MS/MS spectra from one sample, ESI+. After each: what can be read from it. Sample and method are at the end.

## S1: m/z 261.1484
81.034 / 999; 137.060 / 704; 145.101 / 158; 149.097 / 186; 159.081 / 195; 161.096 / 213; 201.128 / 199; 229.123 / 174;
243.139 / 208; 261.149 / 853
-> Composition C16H21O3+; not identified further. Confidence 1.00. It comes off at 9.1 min.
Annotated peaks: m/z 261.149 precursor; m/z 243.139 C16H19O2+ (H2O lost); m/z 229.123 C15H17O2+ (CH4O lost); m/z 201.128 C14H17O+ (C2H4O2 lost); m/z 161.096 C11H13O+; m/z 159.081 C11H11O+; m/z 149.097 C10H13O+; m/z 145.101 C11H13+; m/z 137.060 C8H9O2+; m/z 81.034 C5H5O+

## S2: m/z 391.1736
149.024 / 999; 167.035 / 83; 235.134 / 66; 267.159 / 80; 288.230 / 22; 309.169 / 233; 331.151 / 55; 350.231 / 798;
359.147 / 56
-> Unassigned. It comes off at 8.9 min.

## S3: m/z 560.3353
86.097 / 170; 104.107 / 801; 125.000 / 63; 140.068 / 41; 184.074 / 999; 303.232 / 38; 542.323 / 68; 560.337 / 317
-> Formula only (level 4): C28H50NO8P, [M+H]+. It comes off at 8.8 min.
Annotated peaks: m/z 560.337 precursor; m/z 542.323 C28H49NO7P+ (H2O lost); m/z 184.074 C5H15NO4P+; m/z 125.000 C2H6O4P+; m/z 104.107 C5H14NO+; m/z 86.097 C5H12N+

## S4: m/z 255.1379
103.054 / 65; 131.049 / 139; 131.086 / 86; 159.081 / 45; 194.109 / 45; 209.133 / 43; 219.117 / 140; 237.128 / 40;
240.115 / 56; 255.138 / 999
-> Composition C17H19O2+; not identified further. Confidence 1.00. It comes off at 8.8 min.
Annotated peaks: m/z 255.138 precursor; m/z 240.115 C16H16O2+•; m/z 237.128 C17H17O+ (H2O lost); m/z 219.117 C17H15+ (2 H2O lost); m/z 209.133 C16H17+ (CH2O2 lost); m/z 194.109 C15H14+•; m/z 159.081 C11H11O+ (C6H8O lost); m/z 131.086 C10H11+; m/z 131.049 C9H7O+; m/z 103.054 C8H7+

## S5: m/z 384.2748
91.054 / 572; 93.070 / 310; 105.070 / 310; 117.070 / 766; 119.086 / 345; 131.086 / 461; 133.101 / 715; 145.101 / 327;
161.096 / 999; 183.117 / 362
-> C21H38NO5+; most likely C21H34O5 as [M+NH4]+. No structure assigned. Confidence 0.98. It comes off at 9.0 min.
Annotated peaks: m/z 183.117 C14H15+; m/z 161.096 C11H13O+; m/z 145.101 C11H13+; m/z 133.101 C10H13+; m/z 131.086 C10H11+; m/z 119.086 C9H11+; m/z 117.070 C9H9+; m/z 105.070 C8H9+; m/z 93.070 C7H9+; m/z 91.054 C7H7+

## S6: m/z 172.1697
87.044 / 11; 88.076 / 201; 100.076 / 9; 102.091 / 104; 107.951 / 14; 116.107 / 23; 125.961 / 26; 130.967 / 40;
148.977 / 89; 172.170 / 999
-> C10H22NO+; most likely C10H21NO as [M+H]+. No structure assigned. Confidence 0.99. It comes off at 9.0 min.
Possible structures for C10H21NO [M+H]+ (probability): Decanamide, CCCCCCCCCC(N)=O: 0.12; N,N-Dimethyloctanamide, CCCCCCCC(=O)N(C)C: 0.07; something else: 0.81
Annotated peaks: m/z 172.170 precursor; m/z 116.107 C6H14NO+ (C4H8 lost); m/z 102.091 C5H12NO+ (C5H10 lost); m/z 100.076 C5H10NO+ (C5H12 lost); m/z 88.076 C4H10NO+ (C6H12 lost)

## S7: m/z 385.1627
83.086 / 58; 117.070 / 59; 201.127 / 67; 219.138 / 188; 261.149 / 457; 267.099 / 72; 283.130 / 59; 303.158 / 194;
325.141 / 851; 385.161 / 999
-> C20H26NaO6+; most likely C20H26O6 as [M+Na]+. No structure assigned. Confidence 0.92. It comes off at 8.9 min.
Annotated peaks: m/z 385.161 precursor; m/z 325.141 C18H22NaO4+ (C2H4O2 lost); m/z 283.130 C16H20NaO3+; m/z 267.099 C15H16NaO3+; m/z 261.149 C16H21O3+; m/z 219.138 C14H19O2+; m/z 201.127 C14H17O+; m/z 117.070 C9H9+; m/z 83.086 C6H11+

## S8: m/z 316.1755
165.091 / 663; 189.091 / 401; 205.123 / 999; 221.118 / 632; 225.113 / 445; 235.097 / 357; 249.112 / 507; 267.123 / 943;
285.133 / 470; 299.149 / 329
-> C15H26NO6+; most likely C15H22O6 as [M+NH4]+. No structure assigned. Confidence 0.99. It comes off at 8.6 min.
Annotated peaks: m/z 299.149 C15H23O6+ (NH3 lost); m/z 285.133 C14H21O6+ (CH5N lost); m/z 267.123 C14H19O5+ (CH7NO lost); m/z 249.112 C14H17O4+ (CH9NO2 lost); m/z 235.097 C13H15O4+ (C2H11NO2 lost); m/z 225.113 C12H17O4+ (C3H9NO2 lost); m/z 221.118 C13H17O3+ (C2H9NO3 lost); m/z 205.123 C13H17O2+; m/z 189.091 C12H13O2+; m/z 165.091 C10H13O2+

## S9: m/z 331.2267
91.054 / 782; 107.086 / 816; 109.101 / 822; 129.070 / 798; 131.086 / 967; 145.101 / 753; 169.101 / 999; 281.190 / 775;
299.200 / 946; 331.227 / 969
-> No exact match. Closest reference: prostaglandin J2, CCCCCC(O)C=CC1=C(C=CCCCCC(=O)O)CCC1=O ([M+H-H2O]+ 317.2111), shifted by +14.0157 (+CH2). Ion formula C21H31O3+. The scaffold is a hypothesis. It comes off at 9.0 min.
Annotated peaks: m/z 331.227 precursor; m/z 299.200 C20H27O2+ (CH4O lost); m/z 281.190 C20H25O+ (CH6O2 lost); m/z 169.101 C13H13+; m/z 145.101 C11H13+; m/z 131.086 C10H11+; m/z 129.070 C10H9+; m/z 109.101 C8H13+; m/z 107.086 C8H11+; m/z 91.054 C7H7+

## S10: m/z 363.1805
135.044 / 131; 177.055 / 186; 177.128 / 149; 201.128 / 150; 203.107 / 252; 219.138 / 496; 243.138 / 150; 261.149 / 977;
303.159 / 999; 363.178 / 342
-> C20H27O6+; most likely C20H26O6 as [M+H]+. No structure assigned. Confidence 0.83. It comes off at 8.9 min.
Annotated peaks: m/z 363.178 precursor; m/z 303.159 C18H23O4+ (C2H4O2 lost); m/z 261.149 C16H21O3+; m/z 243.138 C16H19O2+; m/z 219.138 C14H19O2+; m/z 203.107 C13H15O2+; m/z 201.128 C14H17O+; m/z 177.128 C12H17O+; m/z 177.055 C10H9O3+; m/z 135.044 C8H7O2+

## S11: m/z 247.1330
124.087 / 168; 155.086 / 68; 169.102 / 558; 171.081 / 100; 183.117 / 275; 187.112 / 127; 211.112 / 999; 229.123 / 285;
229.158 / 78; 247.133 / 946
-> Composition C15H19O3+; not identified further. Confidence 1.00. It comes off at 8.6 min.
Annotated peaks: m/z 247.133 precursor; m/z 229.123 C15H17O2+ (H2O lost); m/z 211.112 C15H15O+ (2 H2O lost); m/z 187.112 C13H15O+ (C2H4O2 lost); m/z 183.117 C14H15+ (CH2O2 + H2O lost); m/z 171.081 C12H11O+ (C3H8O2 lost); m/z 169.102 C13H13+ (C2H6O3 lost); m/z 155.086 C12H11+ (C3H8O3 lost)

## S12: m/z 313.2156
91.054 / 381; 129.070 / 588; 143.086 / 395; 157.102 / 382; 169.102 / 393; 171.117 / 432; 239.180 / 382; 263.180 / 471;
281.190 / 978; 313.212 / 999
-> No annotation. It comes off at 9.0 min.

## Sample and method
Species: Pseudo-nitzschia delicatissima
MS platform: Q-Exactive
Extract: unfiltered
Material: culture dissolved organic matter
Project: Pseudonitzschia Metabolomes
Repository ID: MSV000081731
